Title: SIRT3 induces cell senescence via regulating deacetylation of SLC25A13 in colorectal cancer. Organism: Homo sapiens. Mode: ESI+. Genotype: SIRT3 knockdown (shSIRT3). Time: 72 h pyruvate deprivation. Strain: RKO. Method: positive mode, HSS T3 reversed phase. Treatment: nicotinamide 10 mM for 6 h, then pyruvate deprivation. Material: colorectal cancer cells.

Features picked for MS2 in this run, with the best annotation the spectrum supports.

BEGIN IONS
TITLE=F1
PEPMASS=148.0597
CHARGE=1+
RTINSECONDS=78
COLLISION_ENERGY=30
84.0447 100 C4H6NO+ (CH2O2 + H2O lost)
85.0480 6
102.0550 34 C4H8NO2+ (CH2O2 lost)
130.0495 25 C5H8NO3+ (H2O lost)
131.0530 4
148.0599 7 precursor
END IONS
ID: [M+H]+, C5H9NO4, NC(CCC(=O)O)C(=O)O, glutamic acid [level 2]

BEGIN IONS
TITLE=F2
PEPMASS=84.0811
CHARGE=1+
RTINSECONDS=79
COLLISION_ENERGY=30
53.0029 6
56.0501 100 C3H6N+ (C2H4 lost)
57.0534 3
84.0811 4 precursor
END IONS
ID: Ion formula C5H10N+; adduct and structure open. (p = 0.91).
Candidates for C5H9N [M+H]+, with the chance of each: Pentanenitrile, CCCCC#N (31%); 2-methyl-3-methylideneazetidine, C=C1CNC1C (4%); other (65%)

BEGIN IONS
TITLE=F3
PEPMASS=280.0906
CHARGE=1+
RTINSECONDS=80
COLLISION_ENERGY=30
86.0967 12 C5H12N+
104.1070 56 C5H14NO+ choline
221.0176 100 C5H11NaO6P+ from *CCOP(=O)([O-])OCC(O)CO
222.0211 5
280.0908 55 precursor
END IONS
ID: C8H20NO6P, seen as [M+Na]+; assigned to Glycero-3-phosphocholine, C[N+](C)(C)CCOP(=O)([O-])OCC(O)CO. Likely class: Glycerophospholipids. (p = 0.98).
Candidates for C8H20NO6P [M+Na]+, with the chance of each: Glycero-3-phosphocholine, C[N+](C)(C)CCOP(=O)([O-])OCC(O)CO (98%); other (2%)

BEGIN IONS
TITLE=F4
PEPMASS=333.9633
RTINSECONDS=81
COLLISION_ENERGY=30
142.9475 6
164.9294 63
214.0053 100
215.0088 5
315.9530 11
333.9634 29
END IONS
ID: Unassigned.

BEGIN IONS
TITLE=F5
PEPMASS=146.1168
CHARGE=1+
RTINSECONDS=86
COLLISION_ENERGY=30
60.0814 49 C3H10N+ (C4H6O2 lost)
84.0446 6 C4H6NO+ (C3H10O lost)
87.0443 100 C4H7O2+ (C3H9N lost)
88.0477 4
130.0496 7
146.1170 86 precursor
END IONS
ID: Ion formula C7H16NO2+; adduct and structure open. (p = 1.00)

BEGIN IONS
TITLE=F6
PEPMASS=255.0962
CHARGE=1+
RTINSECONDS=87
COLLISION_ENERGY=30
73.0288 3 C3H5O2+
80.9482 15
115.0388 3 C5H7O3+
123.0550 100 C6H7N2O+
124.0390 33
124.0584 4
133.0492 7 C5H9O4+
END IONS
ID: [M]+ of C11H15N2O5. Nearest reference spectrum Nicotinamide riboside, NC(=O)c1ccc[n+](C2OC(CO)C(O)C2O)c1; the fit is partial, so an isomer is as likely.

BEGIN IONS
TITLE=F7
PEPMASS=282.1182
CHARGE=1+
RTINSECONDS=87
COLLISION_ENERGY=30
150.0769 100 C6H8N5+
151.0813 4
164.9293 15
282.1186 11 precursor
END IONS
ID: Ion formula C11H16N5O4+; adduct and structure open. (p = 0.98)

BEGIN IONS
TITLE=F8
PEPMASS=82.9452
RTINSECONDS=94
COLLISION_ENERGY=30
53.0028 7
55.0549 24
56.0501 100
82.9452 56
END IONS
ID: Unknown.

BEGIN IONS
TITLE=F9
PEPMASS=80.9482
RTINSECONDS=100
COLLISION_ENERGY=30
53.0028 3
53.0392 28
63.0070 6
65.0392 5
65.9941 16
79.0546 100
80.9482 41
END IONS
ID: Unknown.

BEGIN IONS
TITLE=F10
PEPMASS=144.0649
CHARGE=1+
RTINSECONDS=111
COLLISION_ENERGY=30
53.0391 4 C4H5+ (C2H5NO3 lost)
57.0340 3
70.0656 6
71.0496 30 C4H7O+ (C2H3NO2 lost)
81.0338 7 C5H5O+ (CH5NO2 lost)
84.0449 5
85.0287 8 C4H5O2+ (C2H5NO lost)
98.0601 37
98.0967 10
99.0441 100 C5H7O2+ (CH3NO lost)
113.0291 3
116.9714 4
126.0366 5
126.0545 3
127.0385 27 C6H7O3+ (NH3 lost)
144.0647 20 precursor
END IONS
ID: Ion formula C6H10NO3+; adduct and structure open. (p = 1.00)

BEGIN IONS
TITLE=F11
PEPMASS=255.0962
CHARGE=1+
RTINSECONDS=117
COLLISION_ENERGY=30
123.0550 100 C6H7N2O+
124.0391 5
124.0586 5
133.0491 4 C5H9O4+ from *C1OC(CO)C(O)C1O
END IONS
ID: Nicotinamide riboside, C11H15N2O5, [M]+, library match (level 2). SMILES NC(=O)c1ccc[n+](C2OC(CO)C(O)C2O)c1

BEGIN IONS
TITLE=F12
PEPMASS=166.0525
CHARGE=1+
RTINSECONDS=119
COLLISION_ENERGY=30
56.0501 21 C3H6N+
74.0241 100 C2H4NO2+ (C3H8OS lost)
75.0267 23
102.0550 18 C4H8NO2+ from *CCC(N)C(=O)O
149.0261 18 C5H9O3S+ (NH3 lost)
166.0523 18 precursor
END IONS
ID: [M+H]+ of Methionine sulfoxide (C5H11NO3S); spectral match. CS(=O)CCC(N)C(=O)O

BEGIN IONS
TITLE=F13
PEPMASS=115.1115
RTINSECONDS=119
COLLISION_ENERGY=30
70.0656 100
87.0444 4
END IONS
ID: No confident match or formula.

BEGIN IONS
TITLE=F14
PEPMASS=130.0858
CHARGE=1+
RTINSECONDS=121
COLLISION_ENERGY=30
84.0447 100 C4H6NO+ (C2H6O lost)
84.0811 12 C5H10N+ (CH2O2 lost)
85.0480 4
130.0858 7 precursor
END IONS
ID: Likely formula C6H11NO2 ([M+H]+, ion C6H12NO2+). (p = 0.95).
Candidates for C6H11NO2 [M+H]+, with the chance of each: Pipecolic acid, O=C(O)C1CCCCN1 (33%); other (67%)

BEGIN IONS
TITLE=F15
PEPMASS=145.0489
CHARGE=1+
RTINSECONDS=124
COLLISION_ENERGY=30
53.0391 3
57.0340 4 C3H5O+ (C3H4O3 lost)
58.9955 4
71.0496 31 C4H7O+ (C2H2O3 lost)
72.0812 4
81.0338 10 C5H5O+ (CH2O2 + H2O lost)
85.0287 5 C4H5O2+ (C2H4O2 lost)
86.0602 3
86.9901 3
87.0442 8 C4H7O2+ (C2H2O2 lost)
99.0441 100 C5H7O2+ (CH2O2 lost)
100.0216 32
100.0473 5
105.0003 6
127.0386 25 C6H7O3+ (H2O lost)
145.0488 21 precursor
END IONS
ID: Ion formula C6H9O4+; adduct and structure open. Possibly formed in the source. (p = 1.00)

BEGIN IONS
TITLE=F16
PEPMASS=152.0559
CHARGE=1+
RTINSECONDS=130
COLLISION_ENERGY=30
110.0347 2 C4H4N3O+ (CH2N2 lost)
128.0450 1
135.0295 5 C5H3N4O+ (NH3 lost)
152.0560 100 precursor
END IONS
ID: Ion formula C5H6N5O+; adduct and structure open. (p = 1.00)

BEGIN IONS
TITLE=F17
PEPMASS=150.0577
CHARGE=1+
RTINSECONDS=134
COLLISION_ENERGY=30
56.0501 68 C3H6N+ (C2H6O2S lost)
61.0112 24 C2H5S+ (C3H7NO2 lost)
74.0240 4 C2H4NO2+ (C3H8S lost)
74.0604 7 C3H8NO+ (C2H4OS lost)
87.0265 7 C4H7S+ (CH5NO2 lost)
102.0549 25 C4H8NO2+ (CH4S lost)
104.0528 100 C4H10NS+ (CH2O2 lost)
133.0312 66 C5H9O2S+ (NH3 lost)
150.0577 15 precursor
END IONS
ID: Level 2: Methionine | C5H11NO2S | [M+H]+ | CSCCC(N)C(=O)O

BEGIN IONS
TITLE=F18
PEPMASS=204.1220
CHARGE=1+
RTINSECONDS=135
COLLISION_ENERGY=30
60.0813 19 C3H10N+ protonated trimethylamine
85.0286 100 C4H5O2+ acylcarnitine marker
86.0320 4
144.1011 4 C7H14NO2+ (C2H4O2 lost)
145.0489 19 C6H9O4+ from *CC(CC(=O)O)OC(C)=O
204.1221 58 precursor
END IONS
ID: C9H18NO4, seen as [M]+. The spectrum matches Acetylcarnitine, CC(=O)OC(CC(=O)O)C[N+](C)(C)C (MSI level 2). Shorthand CAR 2:0. A positional isomer or stereoisomer could give the same spectrum.
